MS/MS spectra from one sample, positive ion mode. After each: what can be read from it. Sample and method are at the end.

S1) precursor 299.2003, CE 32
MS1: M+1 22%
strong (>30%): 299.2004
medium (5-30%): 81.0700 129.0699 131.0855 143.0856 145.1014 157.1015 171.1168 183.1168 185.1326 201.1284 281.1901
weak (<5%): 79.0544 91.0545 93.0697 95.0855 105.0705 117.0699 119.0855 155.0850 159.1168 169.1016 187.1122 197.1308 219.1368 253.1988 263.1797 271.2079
The ion is C20H27O2+. Confidence 1.00. tR 11.8 min.
Annotated peaks: 299.2004 C20H27O2+ (precursor); 281.1901 C20H25O+ loss of H2O; 263.1797 C20H23+ loss of 2 H2O; 201.1284 C14H17O+ loss of C6H10O; 187.1122 C13H15O+ loss of C7H12O; 185.1326 C14H17+ loss of C6H10O2; 183.1168 C14H15+ loss of C6H12O2; 171.1168 C13H15+ loss of C7H12O2; 169.1016 C13H13+ loss of C7H14O2; 159.1168 C12H15+ loss of C8H12O2; 157.1015 C12H13+ loss of C8H14O2; 155.0850 C12H11+ loss of C8H16O2; 145.1014 C11H13+ loss of C9H14O2; 143.0856 C11H11+ loss of C9H16O2; 131.0855 C10H11+ loss of C10H16O2; 129.0699 C10H9+ loss of C10H18O2; 119.0855 C9H11+ loss of C11H16O2; 117.0699 C9H9+ loss of C11H18O2; 105.0705 C8H9+ loss of C12H18O2; 95.0855 C7H11+; 93.0697 C7H9+; 91.0545 C7H7+; 81.0700 C6H9+; 79.0544 C6H7+
Chance of each structure for C20H30O4 [M+H-2H2O]+: Prostaglandin J2, CCCCCC(O)C=CC1C(=O)C=CC1CC=CCCCC(=O)O (0.12); not listed (0.88)

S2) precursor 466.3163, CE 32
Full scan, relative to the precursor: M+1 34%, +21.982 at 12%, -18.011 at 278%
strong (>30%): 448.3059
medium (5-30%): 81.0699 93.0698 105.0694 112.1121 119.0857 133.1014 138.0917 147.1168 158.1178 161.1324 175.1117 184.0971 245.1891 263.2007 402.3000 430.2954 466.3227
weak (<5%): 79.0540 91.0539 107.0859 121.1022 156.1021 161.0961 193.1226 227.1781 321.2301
The ion is C26H44NO6+. Confidence 0.99. tR 11.9 min.
Annotated peaks: 448.3059 C26H42NO5+ loss of H2O; 430.2954 C26H40NO4+ loss of 2 H2O; 402.3000 C25H40NO3+ loss of CH2O2 + H2O; 263.2007 C17H27O2+; 193.1226 C12H17O2+; 184.0971 C9H14NO3+; 175.1117 C12H15O+; 161.1324 C12H17+; 161.0961 C11H13O+; 158.1178 C8H16NO2+; 156.1021 C8H14NO2+; 147.1168 C11H15+; 138.0917 C8H12NO+; 133.1014 C10H13+; 121.1022 C9H13+; 119.0857 C9H11+; 112.1121 C7H14N+; 107.0859 C8H11+; 105.0694 C8H9+; 93.0698 C7H9+; 91.0539 C7H7+; 81.0699 C6H9+; 79.0540 C6H7+

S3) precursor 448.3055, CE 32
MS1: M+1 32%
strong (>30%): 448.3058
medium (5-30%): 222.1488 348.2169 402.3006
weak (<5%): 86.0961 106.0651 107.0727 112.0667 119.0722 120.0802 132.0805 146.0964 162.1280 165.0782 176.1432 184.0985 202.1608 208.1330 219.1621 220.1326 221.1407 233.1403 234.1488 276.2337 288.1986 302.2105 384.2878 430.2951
The ion is C26H42NO5+. Confidence 0.97. tR 11.9 min.
Annotated peaks: 448.3058 C26H42NO5+ (precursor); 430.2951 C26H40NO4+ loss of H2O; 402.3006 C25H40NO3+ loss of CH2O2; 348.2169 C20H30NO4+ loss of C6H12O; 302.2105 C19H28NO2+ loss of C7H14O3; 234.1488 C14H20NO2+; 222.1488 C13H20NO2+; 220.1326 C13H18NO2+; 208.1330 C12H18NO2+; 176.1432 C12H18N+; 165.0782 C9H11NO2+•; 162.1280 C11H16N+; 146.0964 C10H12N+; 132.0805 C9H10N+; 120.0802 C8H10N+; 119.0722 C8H9N+•; 107.0727 C7H9N+•; 106.0651 C7H8N+; 86.0961 C5H12N+

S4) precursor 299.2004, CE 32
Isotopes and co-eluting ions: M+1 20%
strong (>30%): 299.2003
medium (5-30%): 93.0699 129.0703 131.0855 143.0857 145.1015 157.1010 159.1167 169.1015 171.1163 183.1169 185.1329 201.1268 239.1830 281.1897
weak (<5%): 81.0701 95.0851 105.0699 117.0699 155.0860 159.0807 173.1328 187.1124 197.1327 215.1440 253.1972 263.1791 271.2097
The ion is C20H27O2+. Confidence 1.00. tR 11.9 min.
Annotated peaks: 299.2003 C20H27O2+ (precursor); 281.1897 C20H25O+ loss of H2O; 263.1791 C20H23+ loss of 2 H2O; 215.1440 C15H19O+ loss of C5H8O; 201.1268 C14H17O+ loss of C6H10O; 197.1327 C15H17+ loss of C5H10O2; 187.1124 C13H15O+ loss of C7H12O; 185.1329 C14H17+ loss of C6H10O2; 183.1169 C14H15+ loss of C6H12O2; 173.1328 C13H17+ loss of C7H10O2; 171.1163 C13H15+ loss of C7H12O2; 169.1015 C13H13+ loss of C7H14O2; 159.1167 C12H15+ loss of C8H12O2; 159.0807 C11H11O+ loss of C9H16O; 157.1010 C12H13+ loss of C8H14O2; 155.0860 C12H11+ loss of C8H16O2; 145.1015 C11H13+ loss of C9H14O2; 143.0857 C11H11+ loss of C9H16O2; 131.0855 C10H11+ loss of C10H16O2; 129.0703 C10H9+ loss of C10H18O2; 117.0699 C9H9+ loss of C11H18O2; 105.0699 C8H9+ loss of C12H18O2; 95.0851 C7H11+; 93.0699 C7H9+; 81.0701 C6H9+

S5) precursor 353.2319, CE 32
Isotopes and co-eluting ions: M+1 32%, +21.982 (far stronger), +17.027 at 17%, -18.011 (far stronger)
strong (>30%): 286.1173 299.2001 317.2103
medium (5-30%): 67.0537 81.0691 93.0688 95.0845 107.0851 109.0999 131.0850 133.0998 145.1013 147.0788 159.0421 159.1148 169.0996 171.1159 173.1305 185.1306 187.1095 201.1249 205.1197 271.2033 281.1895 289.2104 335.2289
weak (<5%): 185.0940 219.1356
The ion is C20H33O5+. This ion alone may not settle the call. Confidence 0.97. tR 11.9 min.
Annotated peaks: 317.2103 C20H29O3+ loss of 2 H2O; 299.2001 C20H27O2+ loss of 3 H2O; 281.1895 C20H25O+ loss of H8O4; 145.1013 C11H13+; 131.0850 C10H11+; 107.0851 C8H11+; 81.0691 C6H9+; 67.0537 C5H7+

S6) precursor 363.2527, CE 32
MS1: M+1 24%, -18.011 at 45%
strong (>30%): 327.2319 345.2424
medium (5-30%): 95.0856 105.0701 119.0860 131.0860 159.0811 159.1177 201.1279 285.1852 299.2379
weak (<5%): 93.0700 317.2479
The ion is C22H35O4+. Confidence 1.00. tR 11.9 min.
Annotated peaks: 345.2424 C22H33O3+ loss of H2O; 327.2319 C22H31O2+ loss of 2 H2O; 317.2479 C21H33O2+ loss of CH2O2; 299.2379 C21H31O+ loss of CH2O2 + H2O; 285.1852 C19H25O2+ loss of C3H10O2; 201.1279 C14H17O+ loss of C8H18O3; 159.1177 C12H15+; 159.0811 C11H11O+; 131.0860 C10H11+; 119.0860 C9H11+; 105.0701 C8H9+; 95.0856 C7H11+; 93.0700 C7H9+

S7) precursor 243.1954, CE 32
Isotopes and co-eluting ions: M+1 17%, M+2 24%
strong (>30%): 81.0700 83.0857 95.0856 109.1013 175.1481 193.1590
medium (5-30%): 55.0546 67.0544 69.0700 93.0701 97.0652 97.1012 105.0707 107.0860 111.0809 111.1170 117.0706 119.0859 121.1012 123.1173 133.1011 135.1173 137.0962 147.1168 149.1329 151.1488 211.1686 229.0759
The ion is C14H27O3+. Confidence 0.99. tR 11.9 min.
Annotated peaks: 211.1686 C13H23O2+ loss of CH4O; 193.1590 C13H21O+ loss of CH6O2; 175.1481 C13H19+ loss of CH8O3; 151.1488 C11H19+ loss of C3H8O3; 149.1329 C11H17+ loss of C3H10O3; 147.1168 C11H15+ loss of C3H12O3; 133.1011 C10H13+ loss of C4H14O3; 123.1173 C9H15+ loss of C5H12O3; 121.1012 C9H13+ loss of C5H14O3; 119.0859 C9H11+ loss of C5H16O3; 117.0706 C9H9+ loss of C5H18O3; 111.1170 C8H15+ loss of C6H12O3; 111.0809 C7H11O+ loss of C7H16O2; 109.1013 C8H13+ loss of C6H14O3; 107.0860 C8H11+ loss of C6H16O3; 105.0707 C8H9+ loss of C6H18O3; 97.1012 C7H13+ loss of C7H14O3; 97.0652 C6H9O+ loss of C8H18O2; 95.0856 C7H11+ loss of C7H16O3; 93.0701 C7H9+ loss of C7H18O3; 83.0857 C6H11+ loss of C8H16O3; 81.0700 C6H9+ loss of C8H18O3; 69.0700 C5H9+ loss of C9H18O3; 67.0544 C5H7+ loss of C9H20O3; 55.0546 C4H7+ loss of C10H20O3

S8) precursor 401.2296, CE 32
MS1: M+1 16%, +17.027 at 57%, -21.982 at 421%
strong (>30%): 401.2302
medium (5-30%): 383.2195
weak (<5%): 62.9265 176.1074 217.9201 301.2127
The ion is C22H34NaO5+. Confidence 0.92. tR 11.9 min.
Annotated peaks: 401.2302 C22H34NaO5+ (precursor); 383.2195 C22H32NaO4+ loss of H2O

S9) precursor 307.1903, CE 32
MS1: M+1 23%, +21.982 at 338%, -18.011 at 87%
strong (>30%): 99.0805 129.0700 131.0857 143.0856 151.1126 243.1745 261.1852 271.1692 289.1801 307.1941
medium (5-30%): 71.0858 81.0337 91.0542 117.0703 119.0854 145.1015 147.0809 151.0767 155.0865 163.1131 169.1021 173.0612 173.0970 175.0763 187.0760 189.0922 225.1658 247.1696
The ion is C18H27O4+. Confidence 1.00. tR 11.9 min.
Annotated peaks: 307.1941 C18H27O4+ (precursor); 289.1801 C18H25O3+ loss of H2O; 271.1692 C18H23O2+ loss of 2 H2O; 261.1852 C17H25O2+ loss of CH2O2; 247.1696 C16H23O2+ loss of C2H4O2; 243.1745 C17H23O+ loss of CH2O2 + H2O; 175.0763 C11H11O2+ loss of C7H16O2; 173.0970 C12H13O+ loss of C6H14O3; 155.0865 C12H11+ loss of C6H16O4; 151.1126 C10H15O+ loss of C8H12O3; 147.0809 C10H11O+ loss of C8H16O3; 145.1015 C11H13+ loss of C7H14O4; 143.0856 C11H11+ loss of C7H16O4; 131.0857 C10H11+ loss of C8H16O4; 129.0700 C10H9+ loss of C8H18O4; 119.0854 C9H11+ loss of C9H16O4; 117.0703 C9H9+ loss of C9H18O4; 99.0805 C6H11O+; 91.0542 C7H7+; 81.0337 C5H5O+; 71.0858 C5H11+
Chance of each structure for C18H28O5 [M+H-H2O]+: CCCCCC(=O)CCC1C(=O)CC(O)C1CC=CCC(=O)O (0.14); not listed (0.86)

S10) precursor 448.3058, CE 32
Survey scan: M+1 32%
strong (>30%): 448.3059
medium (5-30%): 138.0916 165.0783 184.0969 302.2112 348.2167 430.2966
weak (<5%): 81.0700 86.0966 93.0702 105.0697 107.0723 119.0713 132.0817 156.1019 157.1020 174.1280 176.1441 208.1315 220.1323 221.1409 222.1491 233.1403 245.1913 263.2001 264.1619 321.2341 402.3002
The ion is C26H42NO5+. Confidence 0.98. tR 11.9 min.
Annotated peaks: 448.3059 C26H42NO5+ (precursor); 430.2966 C26H40NO4+ loss of H2O; 402.3002 C25H40NO3+ loss of CH2O2; 348.2167 C20H30NO4+ loss of C6H12O; 302.2112 C19H28NO2+ loss of C7H14O3; 263.2001 C17H27O2+ loss of C9H15NO3; 233.1403 C14H19NO2+•; 222.1491 C13H20NO2+; 184.0969 C9H14NO3+; 176.1441 C12H18N+; 174.1280 C12H16N+; 165.0783 C9H11NO2+•; 157.1020 C12H13+; 156.1019 C8H14NO2+; 138.0916 C8H12NO+; 132.0817 C9H10N+; 119.0713 C5H11O3+; 105.0697 C8H9+; 93.0702 C7H9+; 86.0966 C5H12N+; 81.0700 C6H9+

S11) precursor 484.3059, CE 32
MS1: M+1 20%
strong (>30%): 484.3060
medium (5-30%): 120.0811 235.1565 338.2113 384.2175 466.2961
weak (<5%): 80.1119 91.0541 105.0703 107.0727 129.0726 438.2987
Tentative composition C29H42NO5+. Confidence 0.78. tR 11.9 min.
Annotated peaks: 484.3060 C29H42NO5+ (precursor); 466.2961 C29H40NO4+ loss of H2O; 384.2175 C23H30NO4+ loss of C6H12O; 338.2113 C22H28NO2+ loss of C7H14O3; 235.1565 C14H21NO2+•; 120.0811 C8H10N+; 107.0727 C7H9N+•; 105.0703 C8H9+; 91.0541 C7H7+

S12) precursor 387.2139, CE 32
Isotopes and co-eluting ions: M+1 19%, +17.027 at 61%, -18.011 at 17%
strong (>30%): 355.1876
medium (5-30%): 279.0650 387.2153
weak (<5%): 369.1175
The ion is C21H32NaO5+. Confidence 0.90. tR 12.0 min.
Annotated peaks: 387.2153 C21H32NaO5+ (precursor); 355.1876 C20H28NaO4+ loss of CH4O
Chance of each structure for C21H32O5 [M+Na]+: Hericenol D, COCc1c(CO)cc(OC)c(CC=C(C)CC=CC(C)(C)OC)c1O (0.11); COCc1c(CO)cc(OC)c(CC=C(C)CC(C=C(C)C)OC)c1O (0.05); COC(=O)c1cc2c(c(O)c1O)C(C)CCC2C(C)CCCC(C)CO (0.04); CCCCCCCCCCCC(=O)Cc1cc(O)cc(O)c1C(=O)OC (in silico) (0.03); not listed (0.77)

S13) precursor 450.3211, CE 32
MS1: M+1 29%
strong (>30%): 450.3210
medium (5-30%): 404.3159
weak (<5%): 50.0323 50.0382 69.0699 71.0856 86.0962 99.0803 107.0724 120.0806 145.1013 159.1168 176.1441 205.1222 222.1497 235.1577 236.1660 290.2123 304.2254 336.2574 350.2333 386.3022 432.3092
The ion is C26H44NO5+. Confidence 0.98. tR 11.9 min.
Annotated peaks: 450.3210 C26H44NO5+ (precursor); 404.3159 C25H42NO3+ loss of CH2O2; 350.2333 C20H32NO4+ loss of C6H12O; 290.2123 C18H28NO2+ loss of C8H16O3; 222.1497 C13H20NO2+; 205.1222 C13H17O2+; 176.1441 C12H18N+; 159.1168 C12H15+; 145.1013 C11H13+; 120.0806 C8H10N+; 99.0803 C6H11O+; 86.0962 C5H12N+; 71.0856 C5H11+; 69.0699 C5H9+

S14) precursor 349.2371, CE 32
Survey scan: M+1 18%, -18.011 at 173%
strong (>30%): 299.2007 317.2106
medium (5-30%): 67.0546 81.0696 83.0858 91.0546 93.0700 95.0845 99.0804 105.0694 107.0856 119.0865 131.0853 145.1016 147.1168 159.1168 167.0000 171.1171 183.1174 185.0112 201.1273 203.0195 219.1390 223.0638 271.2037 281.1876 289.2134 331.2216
The ion is C21H33O4+. Confidence 1.00. tR 11.8 min.
Annotated peaks: 317.2106 C20H29O3+ loss of CH4O; 299.2007 C20H27O2+ loss of CH6O2; 219.1390 C14H19O2+ loss of C7H14O2; 201.1273 C14H17O+ loss of C7H16O3; 183.1174 C14H15+ loss of C7H18O4; 171.1171 C13H15+ loss of C8H18O4; 159.1168 C12H15+ loss of C9H18O4; 147.1168 C11H15+; 145.1016 C11H13+; 131.0853 C10H11+; 119.0865 C9H11+; 107.0856 C8H11+; 105.0694 C8H9+; 99.0804 C6H11O+; 93.0700 C7H9+; 91.0546 C7H7+; 83.0858 C6H11+; 81.0696 C6H9+; 67.0546 C5H7+

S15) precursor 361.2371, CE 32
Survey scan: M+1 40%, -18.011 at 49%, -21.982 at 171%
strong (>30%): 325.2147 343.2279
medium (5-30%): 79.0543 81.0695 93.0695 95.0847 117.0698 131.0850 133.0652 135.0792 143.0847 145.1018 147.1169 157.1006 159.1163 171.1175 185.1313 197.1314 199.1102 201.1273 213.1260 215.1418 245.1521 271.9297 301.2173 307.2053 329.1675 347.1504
The ion is C22H33O4+. Confidence 0.99. tR 11.9 min.
Annotated peaks: 343.2279 C22H31O3+ loss of H2O; 307.2053 C22H27O+ loss of 3 H2O; 301.2173 C20H29O2+ loss of C2H4O2; 201.1273 C14H17O+ loss of C8H16O3; 171.1175 C13H15+ loss of C9H18O4; 159.1163 C12H15+; 157.1006 C12H13+; 147.1169 C11H15+; 145.1018 C11H13+; 143.0847 C11H11+; 133.0652 C9H9O+; 131.0850 C10H11+; 117.0698 C9H9+; 95.0847 C7H11+; 93.0695 C7H9+; 81.0695 C6H9+; 79.0543 C6H7+

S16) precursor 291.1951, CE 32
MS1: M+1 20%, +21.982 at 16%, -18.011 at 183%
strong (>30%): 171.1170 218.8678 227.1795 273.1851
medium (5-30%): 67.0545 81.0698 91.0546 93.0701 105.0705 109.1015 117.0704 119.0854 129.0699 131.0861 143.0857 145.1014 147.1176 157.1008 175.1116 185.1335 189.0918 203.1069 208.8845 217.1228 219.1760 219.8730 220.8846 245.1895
The ion is C18H27O3+. Confidence 1.00. tR 11.9 min.
Annotated peaks: 273.1851 C18H25O2+ loss of H2O; 245.1895 C17H25O+ loss of CH2O2; 227.1795 C17H23+ loss of CH2O2 + H2O; 217.1228 C14H17O2+ loss of C4H10O; 203.1069 C13H15O2+ loss of C5H12O; 189.0918 C12H13O2+ loss of C6H14O; 185.1335 C14H17+ loss of C4H10O3; 175.1116 C12H15O+ loss of C6H12O2; 171.1170 C13H15+ loss of C5H12O3; 157.1008 C12H13+ loss of C6H14O3; 147.1176 C11H15+ loss of C7H12O3; 145.1014 C11H13+ loss of C7H14O3; 143.0857 C11H11+ loss of C7H16O3; 131.0861 C10H11+ loss of C8H16O3; 129.0699 C10H9+ loss of C8H18O3; 119.0854 C9H11+ loss of C9H16O3; 117.0704 C9H9+ loss of C9H18O3; 109.1015 C8H13+ loss of C10H14O3; 105.0705 C8H9+ loss of C10H18O3; 93.0701 C7H9+ loss of C11H18O3; 91.0546 C7H7+; 81.0698 C6H9+; 67.0545 C5H7+

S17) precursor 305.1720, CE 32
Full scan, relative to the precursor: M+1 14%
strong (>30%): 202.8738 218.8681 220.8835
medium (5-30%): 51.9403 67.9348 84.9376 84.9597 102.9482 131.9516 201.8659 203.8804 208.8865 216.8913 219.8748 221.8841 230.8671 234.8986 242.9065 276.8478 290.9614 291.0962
Unknown. tR 12.0 min.

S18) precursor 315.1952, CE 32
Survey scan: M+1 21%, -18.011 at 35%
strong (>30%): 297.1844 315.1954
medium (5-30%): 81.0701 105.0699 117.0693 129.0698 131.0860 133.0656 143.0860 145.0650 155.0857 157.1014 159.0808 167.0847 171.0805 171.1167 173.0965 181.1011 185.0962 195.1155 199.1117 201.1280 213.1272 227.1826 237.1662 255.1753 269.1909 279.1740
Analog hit: Prostaglandin E2 | CCCCCC(O)C=CC1C(O)CC(=O)C1CC=CCCCC(=O)O | [M+H-2H2O]+ | delta -2.0157 | -H2. Ion formula C20H27O3+. The link is tentative. tR 12.0 min.
Annotated peaks: 315.1954 C20H27O3+ (precursor); 297.1844 C20H25O2+ loss of H2O; 279.1740 C20H23O+ loss of 2 H2O; 269.1909 C19H25O+ loss of CH2O2; 255.1753 C18H23O+ loss of C2H4O2; 213.1272 C15H17O+ loss of C5H10O2; 201.1280 C14H17O+ loss of C6H10O2; 199.1117 C14H15O+ loss of C6H12O2; 185.0962 C13H13O+ loss of C7H14O2; 181.1011 C14H13+ loss of C6H14O3; 173.0965 C12H13O+ loss of C8H14O2; 171.0805 C12H11O+ loss of C8H16O2; 167.0847 C13H11+ loss of C7H16O3; 159.0808 C11H11O+ loss of C9H16O2; 157.1014 C12H13+ loss of C8H14O3; 155.0857 C12H11+ loss of C8H16O3; 145.0650 C10H9O+ loss of C10H18O2; 143.0860 C11H11+ loss of C9H16O3; 133.0656 C9H9O+ loss of C11H18O2; 131.0860 C10H11+ loss of C10H16O3; 129.0698 C10H9+ loss of C10H18O3; 117.0693 C9H9+ loss of C11H18O3; 105.0699 C8H9+; 81.0701 C6H9+

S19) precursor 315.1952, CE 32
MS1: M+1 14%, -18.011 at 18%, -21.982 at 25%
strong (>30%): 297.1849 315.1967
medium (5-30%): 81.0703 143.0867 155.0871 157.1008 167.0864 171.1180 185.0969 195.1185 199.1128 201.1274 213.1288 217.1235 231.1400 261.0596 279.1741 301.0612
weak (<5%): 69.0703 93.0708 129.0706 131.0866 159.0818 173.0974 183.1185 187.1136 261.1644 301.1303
The ion is C20H27O3+. Confidence 1.00. tR 11.9 min.
Annotated peaks: 315.1967 C20H27O3+ (precursor); 297.1849 C20H25O2+ loss of H2O; 279.1741 C20H23O+ loss of 2 H2O; 261.1644 C20H21+ loss of 3 H2O; 201.1274 C14H17O+ loss of C6H10O2; 199.1128 C14H15O+ loss of C6H12O2; 185.0969 C13H13O+ loss of C7H14O2; 167.0864 C13H11+ loss of C7H16O3; 157.1008 C12H13+ loss of C8H14O3; 131.0866 C10H11+ loss of C10H16O3; 129.0706 C10H9+ loss of C10H18O3; 93.0708 C7H9+; 81.0703 C6H9+; 69.0703 C5H9+
Chance of each structure for C20H28O4 [M+H-H2O]+: PGB3 (LMFA03010141), CCC=CCC(O)C=CC1=C(CC=CCCCC(=O)O)C(=O)CC1 (0.15); not listed (0.85)

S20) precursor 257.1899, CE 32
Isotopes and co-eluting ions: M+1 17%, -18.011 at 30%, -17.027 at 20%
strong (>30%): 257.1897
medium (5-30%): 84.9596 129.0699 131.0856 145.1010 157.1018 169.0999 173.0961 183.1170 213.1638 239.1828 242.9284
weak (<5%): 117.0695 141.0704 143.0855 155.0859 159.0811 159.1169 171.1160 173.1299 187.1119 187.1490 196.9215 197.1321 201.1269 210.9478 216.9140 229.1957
The ion is C18H25O+. Confidence 1.00. tR 11.9 min.
Annotated peaks: 257.1897 C18H25O+ (precursor); 229.1957 C17H25+ loss of CO; 213.1638 C16H21+ loss of C2H4O; 201.1269 C14H17O+ loss of C4H8; 197.1321 C15H17+ loss of C3H8O; 187.1490 C14H19+ loss of C4H6O; 187.1119 C13H15O+ loss of C5H10; 183.1170 C14H15+ loss of C4H10O; 173.0961 C12H13O+ loss of C6H12; 171.1160 C13H15+ loss of C5H10O; 159.1169 C12H15+ loss of C6H10O; 159.0811 C11H11O+ loss of C7H14; 157.1018 C12H13+ loss of C6H12O; 155.0859 C12H11+ loss of C6H14O; 145.1010 C11H13+ loss of C7H12O; 143.0855 C11H11+ loss of C7H14O; 141.0704 C11H9+ loss of C7H16O; 131.0856 C10H11+ loss of C8H14O; 129.0699 C10H9+ loss of C8H16O; 117.0695 C9H9+ loss of C9H16O

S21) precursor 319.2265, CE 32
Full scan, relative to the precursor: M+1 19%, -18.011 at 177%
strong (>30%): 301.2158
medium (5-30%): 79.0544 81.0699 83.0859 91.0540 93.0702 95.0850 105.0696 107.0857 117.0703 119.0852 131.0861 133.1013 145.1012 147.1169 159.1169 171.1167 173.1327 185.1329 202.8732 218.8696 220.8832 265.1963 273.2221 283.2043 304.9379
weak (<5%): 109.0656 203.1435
The ion is C20H31O3+. Confidence 1.00. tR 11.9 min.
Annotated peaks: 301.2158 C20H29O2+ loss of H2O; 273.2221 C19H29O+ loss of CH2O2; 265.1963 C20H25+ loss of 3 H2O; 203.1435 C14H19O+ loss of C6H12O2; 185.1329 C14H17+ loss of C6H14O3; 173.1327 C13H17+ loss of C7H14O3; 171.1167 C13H15+ loss of C7H16O3; 159.1169 C12H15+ loss of C8H16O3; 147.1169 C11H15+ loss of C9H16O3; 145.1012 C11H13+ loss of C9H18O3; 133.1013 C10H13+ loss of C10H18O3; 131.0861 C10H11+ loss of C10H20O3; 119.0852 C9H11+; 117.0703 C9H9+; 109.0656 C7H9O+; 107.0857 C8H11+; 105.0696 C8H9+; 95.0850 C7H11+; 93.0702 C7H9+; 91.0540 C7H7+; 83.0859 C6H11+; 81.0699 C6H9+; 79.0544 C6H7+

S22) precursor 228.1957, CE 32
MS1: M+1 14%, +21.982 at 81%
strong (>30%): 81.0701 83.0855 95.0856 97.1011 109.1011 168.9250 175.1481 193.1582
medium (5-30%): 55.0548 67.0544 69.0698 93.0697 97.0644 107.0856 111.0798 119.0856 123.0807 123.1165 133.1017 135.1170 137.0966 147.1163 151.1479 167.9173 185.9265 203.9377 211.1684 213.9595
The ion is C13H26NO2+. Confidence 1.00. tR 12.0 min.
Annotated peaks: 193.1582 C13H21O+ loss of H2O + NH3; 175.1481 C13H19+ loss of 2 H2O + NH3; 151.1479 C11H19+ loss of C2H7NO2; 147.1163 C11H15+ loss of C2H11NO2; 135.1170 C10H15+ loss of C3H11NO2; 133.1017 C10H13+ loss of C3H13NO2; 123.1165 C9H15+ loss of C4H11NO2; 123.0807 C8H11O+ loss of C5H15NO; 119.0856 C9H11+ loss of C4H15NO2; 111.0798 C7H11O+ loss of C6H15NO; 109.1011 C8H13+ loss of C5H13NO2; 107.0856 C8H11+ loss of C5H15NO2; 97.1011 C7H13+ loss of C6H13NO2; 97.0644 C6H9O+ loss of C7H17NO; 95.0856 C7H11+ loss of C6H15NO2; 93.0697 C7H9+ loss of C6H17NO2; 83.0855 C6H11+ loss of C7H15NO2; 81.0701 C6H9+ loss of C7H17NO2; 69.0698 C5H9+ loss of C8H17NO2; 67.0544 C5H7+ loss of C8H19NO2; 55.0548 C4H7+ loss of C9H19NO2

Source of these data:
Organism: Homo sapiens
Mass spectrometer: Thermo Q Exactive HF-X Orbitrap
Birth outcome: Live birth
Material: seminal plasma
Clinical group: normal semen quality
This injection: seminal quality: NSQ; chromatography: Reversed phase; Acquity UPLC HSS T3 C18 (100 x 2.1mm, 1.8um)
Dataset: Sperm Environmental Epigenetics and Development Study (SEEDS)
